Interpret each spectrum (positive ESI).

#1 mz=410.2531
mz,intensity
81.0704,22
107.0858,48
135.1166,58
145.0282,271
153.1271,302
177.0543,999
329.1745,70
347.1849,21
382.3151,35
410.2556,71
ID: Ion C22H36NO6+, likely [M+NH4]+ of C22H32O6; structure open. Observed at 157 s.
Ranked candidates for C22H32O6 [M+NH4]+: CCOC(C)(C)C(O)CCC(C)=CCOc1ccc(C=CC(=O)O)cc1OC (in silico) (14%); none of these (86%)
Peak formulas, by exact mass: 410.2556 = C22H36NO6+ (precursor); 329.1745 = C20H25O4+ (loss of C2H11NO2); 177.0543 = C10H9O3+; 153.1271 = C10H17O+; 145.0282 = C9H5O2+; 135.1166 = C10H15+; 107.0858 = C8H11+

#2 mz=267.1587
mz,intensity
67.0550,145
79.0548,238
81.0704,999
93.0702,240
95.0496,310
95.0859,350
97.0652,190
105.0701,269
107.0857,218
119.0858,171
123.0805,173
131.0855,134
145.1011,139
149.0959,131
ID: Ion formula C15H23O4+; adduct and structure open. Class: Prenol lipids. Observed at 156 s.
Peak formulas, by exact mass: 149.0959 = C10H13O+; 145.1011 = C11H13+; 131.0855 = C10H11+; 123.0805 = C8H11O+; 119.0858 = C9H11+; 107.0857 = C8H11+; 105.0701 = C8H9+; 97.0652 = C6H9O+; 95.0859 = C7H11+; 95.0496 = C6H7O+; 93.0702 = C7H9+; 81.0704 = C6H9+; 79.0548 = C6H7+; 67.0550 = C5H7+

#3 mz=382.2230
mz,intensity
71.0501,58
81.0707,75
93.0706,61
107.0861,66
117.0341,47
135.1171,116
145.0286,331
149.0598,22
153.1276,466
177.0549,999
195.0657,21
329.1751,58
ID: Ion C20H32NO6+, likely [M+NH4]+ of C20H28O6; structure open. Class: Cinnamic acids and derivatives. Observed at 158 s.
Peak formulas, by exact mass: 329.1751 = C20H25O4+ (loss of 2 H2O + NH3); 177.0549 = C10H9O3+; 153.1276 = C10H17O+; 145.0286 = C9H5O2+; 135.1171 = C10H15+; 117.0341 = C8H5O+; 107.0861 = C8H11+; 93.0706 = C7H9+; 81.0707 = C6H9+; 71.0501 = C4H7O+

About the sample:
Sample origin: Globba schomburgkii
Mass spectrometer: Q Exactive
Preparation in this study: Leaves extracted with 100% ethyl acetate, C18 solid phase extraction, reverse phase C18 LC-MS on Q Exactive, positive electrospray ionization.
Sample metadata: material: leaves; extract: ethyl acetate (100%); method: Q Exactive, reverse phase C18, ESI positive
Dataset: sdiv ecometabolomics toydataset
Accession: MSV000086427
